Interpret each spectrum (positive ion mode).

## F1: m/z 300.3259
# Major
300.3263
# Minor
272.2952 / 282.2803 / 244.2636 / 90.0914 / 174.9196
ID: Ion formula C19H42NO+; adduct and structure open. Estimated probability 0.97. It comes off at 1207 s.
Fragment ions: 300.3263 = C19H42NO+ (precursor); 272.2952 = C17H38NO+; 244.2636 = C15H34NO+; 90.0914 = C4H12NO+

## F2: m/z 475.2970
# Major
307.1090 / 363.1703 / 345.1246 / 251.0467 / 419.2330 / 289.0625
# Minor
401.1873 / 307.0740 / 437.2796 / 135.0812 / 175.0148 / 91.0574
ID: Ion C28H44O4P+, likely [M+H]+ of C28H43O4P; structure open. Class: Organic phosphoric acids and derivatives. Estimated probability 0.95. It comes off at 1101 s.
Fragment ions: 419.2330 = C24H36O4P+; 363.1703 = C20H28O4P+; 307.1090 = C16H20O4P+; 251.0467 = C12H12O4P+
Structure candidates for C28H43O4P [M+H]+, most likely first: bis(2,4-ditert-butylphenyl) hydrogen phosphate, CC(C)(C)c1ccc(OP(=O)(O)Oc2ccc(C(C)(C)C)cc2C(C)(C)C)c(C(C)(C)C)c1: 34%; not listed: 66%

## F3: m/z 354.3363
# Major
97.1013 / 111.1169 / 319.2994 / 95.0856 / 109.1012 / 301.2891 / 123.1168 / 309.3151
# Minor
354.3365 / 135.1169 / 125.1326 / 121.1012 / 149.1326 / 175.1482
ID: Ion C22H44NO2+, likely [M+H]+ of C22H43NO2; structure open. Estimated probability 0.71. It comes off at 1259 s.
Fragment ions: 354.3365 = C22H44NO2+ (precursor); 319.2994 = C22H39O+; 309.3151 = C21H41O+; 301.2891 = C22H37+; 175.1482 = C13H19+; 149.1326 = C11H17+; 135.1169 = C10H15+; 125.1326 = C9H17+; 123.1168 = C9H15+; 121.1012 = C9H13+; 111.1169 = C8H15+; 109.1012 = C8H13+; 97.1013 = C7H13+; 95.0856 = C7H11+

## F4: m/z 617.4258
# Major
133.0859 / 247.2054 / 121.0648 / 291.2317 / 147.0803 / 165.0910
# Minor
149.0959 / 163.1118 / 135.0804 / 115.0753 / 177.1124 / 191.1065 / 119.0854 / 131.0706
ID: Formula C33H60O10, ion [M+H]+. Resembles Nonoxynol-9 (CCCCCCCCCc1ccc(OCCOCCOCCOCCOCCOCCOCCOCCOCCO)cc1) but not peak for peak; possibly an isomer. Belongs to Phenol ethers. It comes off at 870 s.
Fragment ions: 291.2317 = C19H31O2+; 247.2054 = C17H27O+; 177.1124 = C8H17O4+; 165.0910 = C10H13O2+; 149.0959 = C10H13O+; 147.0803 = C10H11O+; 133.0859 = C6H13O3+; 121.0648 = C8H9O+

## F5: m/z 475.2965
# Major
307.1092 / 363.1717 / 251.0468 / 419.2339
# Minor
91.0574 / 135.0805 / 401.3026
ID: Ion C28H44O4P+, likely [M+H]+ of C28H43O4P; structure open. Class: Organic phosphoric acids and derivatives. Estimated probability 0.99. It comes off at 1041 s.
Fragment ions: 419.2339 = C24H36O4P+; 363.1717 = C20H28O4P+; 307.1092 = C16H20O4P+; 251.0468 = C12H12O4P+
Structure candidates for C28H43O4P [M+H]+, most likely first: bis(2,4-ditert-butylphenyl) hydrogen phosphate, CC(C)(C)c1ccc(OP(=O)(O)Oc2ccc(C(C)(C)C)cc2C(C)(C)C)c(C(C)(C)C)c1: 36%; not listed: 64%

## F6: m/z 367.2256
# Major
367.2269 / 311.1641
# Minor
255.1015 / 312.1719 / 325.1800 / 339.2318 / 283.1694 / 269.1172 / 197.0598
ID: Best ion formula, uncertain: C24H31O3+. Another ion of the same compound would help confirm this. Estimated probability 0.58. It comes off at 1193 s.
Fragment ions: 367.2269 = C24H31O3+ (precursor); 339.2318 = C23H31O2+; 325.1800 = C21H25O3+; 312.1719 = C20H24O3+•; 311.1641 = C20H23O3+; 255.1015 = C16H15O3+

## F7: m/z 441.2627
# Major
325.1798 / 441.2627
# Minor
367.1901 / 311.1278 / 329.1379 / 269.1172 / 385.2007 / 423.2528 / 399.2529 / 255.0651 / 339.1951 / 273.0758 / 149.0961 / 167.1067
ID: Ion formula C27H37O5+; adduct and structure open. Estimated probability 0.98. It comes off at 1220 s.
Fragment ions: 441.2627 = C27H37O5+ (precursor); 423.2528 = C27H35O4+; 385.2007 = C23H29O5+; 367.1901 = C23H27O4+; 329.1379 = C19H21O5+; 325.1798 = C21H25O3+; 311.1278 = C19H19O4+; 269.1172 = C17H17O3+

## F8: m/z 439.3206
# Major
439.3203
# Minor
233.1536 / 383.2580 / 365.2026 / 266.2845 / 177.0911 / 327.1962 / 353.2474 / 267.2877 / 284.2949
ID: Ion C29H43O3+, likely [M+H]+ of C29H42O3; structure open. Estimated probability 0.97. It comes off at 1260 s.
Fragment ions: 439.3203 = C29H43O3+ (precursor); 383.2580 = C25H35O3+; 353.2474 = C24H33O2+; 327.1962 = C21H27O3+; 233.1536 = C15H21O2+; 177.0911 = C11H13O2+
Structure candidates for C29H42O3 [M+H]+, most likely first: bis(3,5-ditert-butyl-4-hydroxyphenyl)methanone, CC(C)(C)c1cc(C(=O)c2cc(C(C)(C)C)c(O)c(C(C)(C)C)c2)cc(C(C)(C)C)c1O: 24%; (2,4-ditert-butylphenyl) 3,5-ditert-butyl-4-hydroxybenzoate, CC(C)(C)c1ccc(OC(=O)c2cc(C(C)(C)C)c(O)c(C(C)(C)C)c2)c(C(C)(C)C)c1: 17%; bis(2,5-ditert-butyl-4-hydroxyphenyl)methanone, CC(C)(C)c1cc(C(=O)c2cc(C(C)(C)C)c(O)cc2C(C)(C)C)c(C(C)(C)C)cc1O: 5%; bis(2,6-ditert-butyl-4-hydroxyphenyl)methanone, CC(C)(C)c1cc(O)cc(C(C)(C)C)c1C(=O)c1c(C(C)(C)C)cc(O)cc1C(C)(C)C: 3%; bis(2,3-ditert-butyl-4-hydroxyphenyl)methanone, CC(C)(C)c1c(O)ccc(C(=O)c2ccc(O)c(C(C)(C)C)c2C(C)(C)C)c1C(C)(C)C: 3%; not listed: 48%

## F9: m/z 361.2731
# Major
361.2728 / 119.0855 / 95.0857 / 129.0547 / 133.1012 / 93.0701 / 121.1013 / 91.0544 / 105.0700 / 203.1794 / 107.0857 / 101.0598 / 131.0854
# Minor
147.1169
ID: Ion formula C23H37O3+; adduct and structure open. Estimated probability 1.00. It comes off at 943 s.
Fragment ions: 361.2728 = C23H37O3+ (precursor); 203.1794 = C15H23+; 147.1169 = C11H15+; 133.1012 = C10H13+; 131.0854 = C10H11+; 129.0547 = C6H9O3+; 121.1013 = C9H13+; 119.0855 = C9H11+; 107.0857 = C8H11+; 105.0700 = C8H9+; 101.0598 = C5H9O2+; 95.0857 = C7H11+; 93.0701 = C7H9+; 91.0544 = C7H7+

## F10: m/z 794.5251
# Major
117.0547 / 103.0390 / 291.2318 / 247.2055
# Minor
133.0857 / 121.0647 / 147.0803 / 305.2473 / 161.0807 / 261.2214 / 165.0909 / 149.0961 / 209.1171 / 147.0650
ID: Ion C40H76NO14+, likely [M+NH4]+ of C40H72O14; structure open. Class: Phenol ethers. Estimated probability 0.94. It comes off at 967 s.
Fragment ions: 305.2473 = C20H33O2+; 291.2318 = C19H31O2+; 261.2214 = C18H29O+; 247.2055 = C17H27O+; 209.1171 = C12H17O3+; 165.0909 = C10H13O2+; 161.0807 = C7H13O4+; 149.0961 = C10H13O+; 147.0803 = C10H11O+; 147.0650 = C6H11O4+; 133.0857 = C6H13O3+; 121.0647 = C8H9O+; 117.0547 = C5H9O3+; 103.0390 = C4H7O3+
Structure candidates for C40H72O14 [M+NH4]+, most likely first: CCCCCCCCCc1ccc(OCCOCCOCCOCCOCCOCCOCCOCCOCCOCCOCCOCC(=O)OC)cc1: 48%; CCCCCCCCCc1ccc(OCCOCCOCCOCCOCCOCCOCCOCCOCCOCCOCCOCCC(=O)O)cc1: 14%; not listed: 38%

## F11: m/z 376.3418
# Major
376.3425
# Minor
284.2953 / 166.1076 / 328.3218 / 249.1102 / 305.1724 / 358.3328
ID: Ion formula C21H46NO4+; adduct and structure open. Class: Organonitrogen compounds. Estimated probability 0.97. It comes off at 1001 s.
Fragment ions: 376.3425 = C21H46NO4+ (precursor); 358.3328 = C21H44NO3+; 328.3218 = C20H42NO2+; 284.2953 = C18H38NO+; 166.1076 = C6H16NO4+
Structure candidates for C21H46NO4 [M]+, most likely first: CCCCCCCCCCCCCCC[N+](CO)(CCO)CC(O)CO (in silico): 6%; CCCCCCCCCCCCCCC[N+](CCO)(CCO)CC(O)O (in silico): 4%; not listed: 90%

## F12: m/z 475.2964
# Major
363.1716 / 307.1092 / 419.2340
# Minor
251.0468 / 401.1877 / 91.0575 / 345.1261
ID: Ion C28H44O4P+, likely [M+H]+ of C28H43O4P; structure open. Class: Organic phosphoric acids and derivatives. Estimated probability 0.99. It comes off at 1165 s.
Fragment ions: 419.2340 = C24H36O4P+; 363.1716 = C20H28O4P+; 307.1092 = C16H20O4P+; 251.0468 = C12H12O4P+
Structure candidates for C28H43O4P [M+H]+, most likely first: bis(2,4-ditert-butylphenyl) hydrogen phosphate, CC(C)(C)c1ccc(OP(=O)(O)Oc2ccc(C(C)(C)C)cc2C(C)(C)C)c(C(C)(C)C)c1: 35%; not listed: 65%

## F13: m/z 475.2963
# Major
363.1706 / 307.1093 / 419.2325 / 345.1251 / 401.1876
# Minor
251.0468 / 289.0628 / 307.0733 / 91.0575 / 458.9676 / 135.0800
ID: Ion C28H44O4P+, likely [M+H]+ of C28H43O4P; structure open. Class: Organic phosphoric acids and derivatives. Estimated probability 0.96. It comes off at 1226 s.
Fragment ions: 419.2325 = C24H36O4P+; 363.1706 = C20H28O4P+; 307.1093 = C16H20O4P+; 251.0468 = C12H12O4P+
Structure candidates for C28H43O4P [M+H]+, most likely first: bis(2,4-ditert-butylphenyl) hydrogen phosphate, CC(C)(C)c1ccc(OP(=O)(O)Oc2ccc(C(C)(C)C)cc2C(C)(C)C)c(C(C)(C)C)c1: 34%; not listed: 66%

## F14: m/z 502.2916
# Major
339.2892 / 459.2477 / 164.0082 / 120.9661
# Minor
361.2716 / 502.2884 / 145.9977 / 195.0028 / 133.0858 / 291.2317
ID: [M+Na]+ of C23H46NO7P. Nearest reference: LPE 18:1; the fit is partial. It comes off at 1086 s.
Fragment ions: 502.2884 = C23H46NNaO7P+ (precursor); 459.2477 = C21H41NaO7P+; 361.2716 = C21H38NaO3+; 339.2892 = C21H39O3+; 195.0028 = C3H9NaO6P+; 164.0082 = C2H8NNaO4P+; 145.9977 = C2H6NNaO3P+

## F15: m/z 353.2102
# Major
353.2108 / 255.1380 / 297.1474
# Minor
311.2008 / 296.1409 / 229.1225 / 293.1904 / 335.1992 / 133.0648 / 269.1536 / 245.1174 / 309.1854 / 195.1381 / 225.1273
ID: Ion formula C23H29O3+; adduct and structure open. Estimated probability 0.97. It comes off at 805 s.
Fragment ions: 353.2108 = C23H29O3+ (precursor); 335.1992 = C23H27O2+; 311.2008 = C21H27O2+; 309.1854 = C21H25O2+; 297.1474 = C19H21O3+; 296.1409 = C19H20O3+•; 293.1904 = C21H25O+; 269.1536 = C18H21O2+; 255.1380 = C17H19O2+; 245.1174 = C15H17O3+; 229.1225 = C15H17O2+; 195.1381 = C12H19O2+; 133.0648 = C9H9O+

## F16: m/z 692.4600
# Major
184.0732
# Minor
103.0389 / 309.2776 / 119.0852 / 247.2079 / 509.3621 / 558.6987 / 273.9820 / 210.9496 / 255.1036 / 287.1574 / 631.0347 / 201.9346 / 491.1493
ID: Level 4: C39H67NO7P+. It comes off at 1186 s.
Fragment ions: 309.2776 = C20H37O2+; 184.0732 = C5H15NO4P+; 119.0852 = C9H11+; 103.0389 = C4H7O3+

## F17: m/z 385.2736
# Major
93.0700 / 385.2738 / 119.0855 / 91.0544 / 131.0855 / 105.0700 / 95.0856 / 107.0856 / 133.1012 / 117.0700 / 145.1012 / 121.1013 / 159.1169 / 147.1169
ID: Ion formula C25H37O3+; adduct and structure open. Estimated probability 1.00. It comes off at 912 s.
Fragment ions: 385.2738 = C25H37O3+ (precursor); 159.1169 = C12H15+; 147.1169 = C11H15+; 145.1012 = C11H13+; 133.1012 = C10H13+; 131.0855 = C10H11+; 121.1013 = C9H13+; 119.0855 = C9H11+; 117.0700 = C9H9+; 107.0856 = C8H11+; 105.0700 = C8H9+; 95.0856 = C7H11+; 93.0700 = C7H9+; 91.0544 = C7H7+

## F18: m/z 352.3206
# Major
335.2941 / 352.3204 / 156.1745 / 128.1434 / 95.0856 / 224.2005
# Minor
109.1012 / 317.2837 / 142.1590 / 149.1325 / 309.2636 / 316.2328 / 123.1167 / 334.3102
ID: Ion formula C22H42NO2+; adduct and structure open. Estimated probability 0.95. It comes off at 1085 s.
Fragment ions: 352.3204 = C22H42NO2+ (precursor); 335.2941 = C22H39O2+; 334.3102 = C22H40NO+; 317.2837 = C22H37O+; 224.2005 = C14H26NO+; 156.1745 = C10H22N+; 149.1325 = C11H17+; 142.1590 = C9H20N+; 128.1434 = C8H18N+; 123.1167 = C9H15+; 109.1012 = C8H13+; 95.0856 = C7H11+

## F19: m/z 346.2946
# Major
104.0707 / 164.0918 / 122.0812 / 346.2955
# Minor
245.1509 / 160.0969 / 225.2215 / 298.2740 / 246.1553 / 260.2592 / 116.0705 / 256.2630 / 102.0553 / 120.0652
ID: Ion formula C19H40NO4+; adduct and structure open. Estimated probability 0.94. It comes off at 792 s.
Fragment ions: 346.2955 = C19H40NO4+ (precursor); 298.2740 = C18H36NO2+; 260.2592 = C15H34NO2+; 225.2215 = C15H29O+; 164.0918 = C6H14NO4+; 160.0969 = C7H14NO3+; 122.0812 = C4H12NO3+; 104.0707 = C4H10NO2+

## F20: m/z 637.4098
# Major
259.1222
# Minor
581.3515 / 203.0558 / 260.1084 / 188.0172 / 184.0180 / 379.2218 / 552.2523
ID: No confident match or formula. It comes off at 1139 s.

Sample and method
Organism: Homo sapiens
Instrument: LTQ Orbitrap Velos
Preparation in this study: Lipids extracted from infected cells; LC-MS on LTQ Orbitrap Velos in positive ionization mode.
Time: 48 h post-infection
Strain: 2B4
Dose: MOI 5
Treatment: icSARS-CoV delta ORF6 mutant infection
Material: cells
Method: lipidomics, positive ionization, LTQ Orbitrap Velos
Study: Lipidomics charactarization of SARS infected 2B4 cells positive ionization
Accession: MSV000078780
